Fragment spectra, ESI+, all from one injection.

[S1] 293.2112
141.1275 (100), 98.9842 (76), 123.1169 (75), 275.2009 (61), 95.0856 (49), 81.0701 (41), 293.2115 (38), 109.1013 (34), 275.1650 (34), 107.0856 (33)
Composition C18H29O3+; not identified further. Observed at 9.0 min.
Peaks: 81.0701: C6H9+; 95.0856: C7H11+; 107.0856: C8H11+; 109.1013: C8H13+; 123.1169: C9H15+; 141.1275: C9H17O+; 275.2009: C18H27O2+ (H2O lost); 293.2115: precursor

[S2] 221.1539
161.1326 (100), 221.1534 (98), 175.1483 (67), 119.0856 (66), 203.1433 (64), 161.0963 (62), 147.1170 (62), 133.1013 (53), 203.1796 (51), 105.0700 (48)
Composition C14H21O2+; not identified further. Observed at 9.0 min.
Peaks: 105.0700: C8H9+; 119.0856: C9H11+; 147.1170: C11H15+ (C3H6O2 lost); 161.0963: C11H13O+ (C3H8O lost); 161.1326: C12H17+ (C2H4O2 lost); 175.1483: C13H19+ (CH2O2 lost); 203.1433: C14H19O+ (H2O lost); 221.1534: precursor

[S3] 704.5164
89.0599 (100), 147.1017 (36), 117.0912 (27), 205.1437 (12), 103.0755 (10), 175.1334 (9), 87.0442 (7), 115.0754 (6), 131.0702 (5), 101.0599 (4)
Likely formula C34H70O13 ([M+NH4]+, ion C34H74NO13+). Class: Organooxygen compounds. Observed at 9.0 min.
Peaks: 87.0442: C4H7O2+; 89.0599: C4H9O2+; 103.0755: C5H11O2+; 115.0754: C6H11O2+; 117.0912: C6H13O2+; 131.0702: C6H11O3+; 147.1017: C7H15O3+; 175.1334: C9H19O3+; 205.1437: C10H21O4+

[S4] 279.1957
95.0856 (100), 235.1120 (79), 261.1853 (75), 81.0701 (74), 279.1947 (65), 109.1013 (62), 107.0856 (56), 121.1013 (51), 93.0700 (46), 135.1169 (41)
Composition C17H27O3+; not identified further. Observed at 9.0 min.
Peaks: 81.0701: C6H9+; 93.0700: C7H9+; 95.0856: C7H11+; 107.0856: C8H11+; 109.1013: C8H13+; 121.1013: C9H13+; 135.1169: C10H15+; 261.1853: C17H25O2+ (H2O lost); 279.1947: precursor

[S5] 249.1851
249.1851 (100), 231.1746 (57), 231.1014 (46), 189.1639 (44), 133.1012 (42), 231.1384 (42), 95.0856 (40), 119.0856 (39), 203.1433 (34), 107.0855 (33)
Composition C16H25O2+; not identified further. Observed at 9.0 min.
Peaks: 95.0856: C7H11+; 107.0855: C8H11+; 119.0856: C9H11+; 189.1639: C14H21+ (C2H4O2 lost); 203.1433: C14H19O+ (C2H6O lost); 231.1746: C16H23O+ (H2O lost); 249.1851: precursor

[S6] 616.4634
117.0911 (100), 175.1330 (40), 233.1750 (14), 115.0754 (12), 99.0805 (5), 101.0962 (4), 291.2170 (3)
PPG (10), CC(O)COC(C)COC(C)COC(C)COC(C)COC(C)COC(C)COC(C)COC(C)COC(C)CO or a close isomer (C30H62O11, [M+NH4]+). Class: Organooxygen compounds. Observed at 9.0 min.
Possible structures for C30H62O11 [M+NH4]+ (probability): PPG (10), CC(O)COC(C)COC(C)COC(C)COC(C)COC(C)COC(C)COC(C)COC(C)COC(C)CO (48%); CC(O)COC(C)COC(C)COC(C)COC(C)COCC(C)OCC(C)OCC(C)OCC(C)OCC(C)O (10%); not listed (42%)
Peaks: 99.0805: C6H11O+; 101.0962: C6H13O+; 115.0754: C6H11O2+; 117.0911: C6H13O2+; 175.1330: C9H19O3+; 233.1750: C12H25O4+

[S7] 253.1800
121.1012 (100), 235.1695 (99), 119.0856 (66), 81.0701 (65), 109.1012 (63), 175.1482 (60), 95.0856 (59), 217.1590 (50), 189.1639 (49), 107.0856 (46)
Likely formula C15H24O3 ([M+H]+, ion C15H25O3+). Observed at 9.1 min.
Possible structures for C15H24O3 [M+H]+ (probability): tricinonoic acid, C=C(C=CC(CCC(C)=O)C(C)C)CCC(=O)O (15%); 7-methylidene-10-oxo-4-propan-2-ylundec-5-enoic acid, C=C(C=CC(CCC(=O)O)C(C)C)CCC(C)=O (8%); not listed (77%)
Peaks: 81.0701: C6H9+; 95.0856: C7H11+; 107.0856: C8H11+; 109.1012: C8H13+; 119.0856: C9H11+; 121.1012: C9H13+; 175.1482: C13H19+ (C2H6O3 lost); 189.1639: C14H21+ (CH2O2 + H2O lost); 217.1590: C15H21O+ (2 H2O lost); 235.1695: C15H23O2+ (H2O lost)

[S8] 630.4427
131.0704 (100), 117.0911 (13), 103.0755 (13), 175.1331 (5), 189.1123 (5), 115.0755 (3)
Likely formula C30H60O12 ([M+NH4]+, ion C30H64NO12+). Observed at 9.1 min.
Possible structures for C30H60O12 [M+NH4]+ (probability): CC(O)COC(C)COC(C)COC(C)COC(C)COC(C)COC(C)COC(C)COC(C)COC(C)C(=O)O (in silico) (9%); CC(O)COC(C)COC(C)COC(C)COC(C)COC(C)COC(C)COC(C)COC(C)COCCC(=O)O (6%); not listed (85%)
Peaks: 103.0755: C5H11O2+; 117.0911: C6H13O2+; 131.0704: C6H11O3+; 175.1331: C9H19O3+; 189.1123: C9H17O4+

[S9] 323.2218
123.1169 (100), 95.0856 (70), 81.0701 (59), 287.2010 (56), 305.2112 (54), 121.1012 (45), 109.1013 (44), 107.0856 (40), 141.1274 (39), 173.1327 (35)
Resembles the [M+H-2H2O]+ spectrum of FA 18:2;O3 (m/z 293.2111); the precursor differs by +CH2O. 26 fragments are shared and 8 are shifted. Ion formula C19H31O4+. The formula is firmer than the structure. Observed at 9.1 min.
Peaks: 81.0701: C6H9+; 95.0856: C7H11+; 107.0856: C8H11+; 109.1013: C8H13+; 121.1012: C9H13+; 123.1169: C9H15+; 173.1327: C13H17+; 287.2010: C19H27O2+ (2 H2O lost); 305.2112: C19H29O3+ (H2O lost)

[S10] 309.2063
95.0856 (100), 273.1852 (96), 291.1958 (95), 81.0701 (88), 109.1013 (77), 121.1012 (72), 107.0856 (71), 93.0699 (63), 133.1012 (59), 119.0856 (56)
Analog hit: FA 18:2;O3 | [M+H-2H2O]+ | delta +15.9949 | +O. (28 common, 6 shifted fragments) That gives C18H29O4+. Treat the relationship as a lead only. Observed at 9.1 min.
Peaks: 81.0701: C6H9+; 93.0699: C7H9+; 95.0856: C7H11+; 107.0856: C8H11+; 109.1013: C8H13+; 119.0856: C9H11+; 121.1012: C9H13+; 273.1852: C18H25O2+ (2 H2O lost); 291.1958: C18H27O3+ (H2O lost)

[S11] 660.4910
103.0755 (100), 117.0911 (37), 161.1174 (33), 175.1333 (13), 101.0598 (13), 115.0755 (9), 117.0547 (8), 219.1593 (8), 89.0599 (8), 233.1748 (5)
Likely formula C32H66O12 ([M+NH4]+, ion C32H70NO12+). Observed at 9.1 min.
Possible structures for C32H66O12 [M+NH4]+ (probability): CC(O)COC(C)COC(C)COC(C)COC(C)COC(C)COC(C)COC(C)COC(C)COC(C)COCCO (in silico) (8%); CC(CO)OCC(C)OCC(C)OCC(C)OCC(C)OCC(C)OCC(C)OCC(C)OCC(C)OCC(C)OCCO (in silico) (6%); CCOCC(O)COC(C)COC(C)COC(C)COC(C)COC(C)COC(C)COC(C)COC(C)COC(C)CO (4%); not listed (82%)
Peaks: 89.0599: C4H9O2+; 101.0598: C5H9O2+; 103.0755: C5H11O2+; 115.0755: C6H11O2+; 117.0547: C5H9O3+; 117.0911: C6H13O2+; 161.1174: C8H17O3+; 175.1333: C9H19O3+; 219.1593: C11H23O4+; 233.1748: C12H25O4+

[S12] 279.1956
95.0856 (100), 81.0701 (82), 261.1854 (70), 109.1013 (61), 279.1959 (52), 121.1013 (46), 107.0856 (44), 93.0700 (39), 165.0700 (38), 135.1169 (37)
Composition C17H27O3+; not identified further. Observed at 9.1 min.
Peaks: 81.0701: C6H9+; 93.0700: C7H9+; 95.0856: C7H11+; 107.0856: C8H11+; 109.1013: C8H13+; 121.1013: C9H13+; 135.1169: C10H15+; 261.1854: C17H25O2+ (H2O lost); 279.1959: precursor

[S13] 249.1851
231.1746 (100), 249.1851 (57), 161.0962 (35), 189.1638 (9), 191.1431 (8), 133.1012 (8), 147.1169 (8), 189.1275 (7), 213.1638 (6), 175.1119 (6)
Composition C16H25O2+; not identified further. Observed at 9.1 min.
Peaks: 147.1169: C11H15+; 161.0962: C11H13O+ (C5H12O lost); 175.1119: C12H15O+ (C4H10O lost); 189.1275: C13H17O+ (C3H8O lost); 189.1638: C14H21+ (C2H4O2 lost); 191.1431: C13H19O+ (C3H6O lost); 213.1638: C16H21+ (2 H2O lost); 231.1746: C16H23O+ (H2O lost); 249.1851: precursor

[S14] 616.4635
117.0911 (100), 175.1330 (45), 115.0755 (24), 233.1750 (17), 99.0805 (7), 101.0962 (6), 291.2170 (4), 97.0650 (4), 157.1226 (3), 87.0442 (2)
PPG (10), CC(O)COC(C)COC(C)COC(C)COC(C)COC(C)COC(C)COC(C)COC(C)COC(C)CO or a close isomer (C30H62O11, [M+NH4]+). Class: Organooxygen compounds. Observed at 9.1 min.
Possible structures for C30H62O11 [M+NH4]+ (probability): PPG (10), CC(O)COC(C)COC(C)COC(C)COC(C)COC(C)COC(C)COC(C)COC(C)COC(C)CO (48%); CC(O)COC(C)COC(C)COC(C)COC(C)COCC(C)OCC(C)OCC(C)OCC(C)OCC(C)O (10%); not listed (42%)
Peaks: 99.0805: C6H11O+; 101.0962: C6H13O+; 115.0755: C6H11O2+; 117.0911: C6H13O2+; 175.1330: C9H19O3+; 233.1750: C12H25O4+; 291.2170: C15H31O5+

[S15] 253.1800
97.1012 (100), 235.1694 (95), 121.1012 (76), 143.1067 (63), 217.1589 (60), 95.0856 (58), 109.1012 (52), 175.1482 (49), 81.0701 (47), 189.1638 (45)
Composition C15H25O3+; not identified further. Observed at 9.2 min.
Peaks: 81.0701: C6H9+; 95.0856: C7H11+; 97.1012: C7H13+; 109.1012: C8H13+; 121.1012: C9H13+; 143.1067: C8H15O2+; 175.1482: C13H19+ (C2H6O3 lost); 189.1638: C14H21+ (CH2O2 + H2O lost); 217.1589: C15H21O+ (2 H2O lost); 235.1694: C15H23O2+ (H2O lost)

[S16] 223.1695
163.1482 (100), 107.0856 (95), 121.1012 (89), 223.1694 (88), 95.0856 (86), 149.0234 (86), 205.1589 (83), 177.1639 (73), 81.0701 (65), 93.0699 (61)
Composition C14H23O2+; not identified further. Observed at 9.2 min.
Peaks: 81.0701: C6H9+; 93.0699: C7H9+; 95.0856: C7H11+; 107.0856: C8H11+; 121.1012: C9H13+; 163.1482: C12H19+ (C2H4O2 lost); 177.1639: C13H21+ (CH2O2 lost); 205.1589: C14H21O+ (H2O lost); 223.1694: precursor

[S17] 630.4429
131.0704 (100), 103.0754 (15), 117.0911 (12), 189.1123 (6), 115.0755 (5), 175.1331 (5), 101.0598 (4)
Likely formula C30H60O12 ([M+NH4]+, ion C30H64NO12+). Observed at 9.2 min.
Possible structures for C30H60O12 [M+NH4]+ (probability): CC(O)COC(C)COC(C)COC(C)COC(C)COC(C)COC(C)COC(C)COC(C)COC(C)C(=O)O (in silico) (9%); CC(O)COC(C)COC(C)COC(C)COC(C)COC(C)COC(C)COC(C)COC(C)COCCC(=O)O (6%); not listed (85%)
Peaks: 101.0598: C5H9O2+; 103.0754: C5H11O2+; 115.0755: C6H11O2+; 117.0911: C6H13O2+; 131.0704: C6H11O3+; 175.1331: C9H19O3+; 189.1123: C9H17O4+

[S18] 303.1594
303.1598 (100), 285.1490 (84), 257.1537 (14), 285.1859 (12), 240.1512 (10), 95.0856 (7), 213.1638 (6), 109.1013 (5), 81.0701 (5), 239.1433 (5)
Composition C18H23O4+; not identified further. Observed at 9.2 min.
Peaks: 81.0701: C6H9+; 95.0856: C7H11+; 109.1013: C8H13+; 213.1638: C16H21+ (C2H2O4 lost); 239.1433: C17H19O+ (CH2O2 + H2O lost); 240.1512: C17H20O+•; 257.1537: C17H21O2+ (CH2O2 lost); 285.1490: C18H21O3+ (H2O lost); 303.1598: precursor

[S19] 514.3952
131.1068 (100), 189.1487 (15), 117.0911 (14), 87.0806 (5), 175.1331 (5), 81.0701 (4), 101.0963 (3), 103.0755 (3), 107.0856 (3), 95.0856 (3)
Likely formula C25H52O9 ([M+NH4]+, ion C25H56NO9+). Class: Organooxygen compounds. Observed at 9.2 min.
Peaks: 87.0806: C5H11O+; 117.0911: C6H13O2+; 131.1068: C7H15O2+; 175.1331: C9H19O3+; 189.1487: C10H21O3+

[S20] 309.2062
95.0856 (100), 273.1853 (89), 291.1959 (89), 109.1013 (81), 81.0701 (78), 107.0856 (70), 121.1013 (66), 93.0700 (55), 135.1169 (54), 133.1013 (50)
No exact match. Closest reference: FA 18:2;O3 ([M+H-2H2O]+ 293.2111), shifted by +15.9949 (+O). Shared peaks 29, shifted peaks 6. Ion formula C18H29O4+. The scaffold is a hypothesis. Observed at 9.2 min.
Peaks: 81.0701: C6H9+; 93.0700: C7H9+; 95.0856: C7H11+; 107.0856: C8H11+; 109.1013: C8H13+; 121.1013: C9H13+; 135.1169: C10H15+; 273.1853: C18H25O2+ (2 H2O lost); 291.1959: C18H27O3+ (H2O lost)

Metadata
Source given for the study: environmental samples
Mass spectrometer: Q Exactive
Material: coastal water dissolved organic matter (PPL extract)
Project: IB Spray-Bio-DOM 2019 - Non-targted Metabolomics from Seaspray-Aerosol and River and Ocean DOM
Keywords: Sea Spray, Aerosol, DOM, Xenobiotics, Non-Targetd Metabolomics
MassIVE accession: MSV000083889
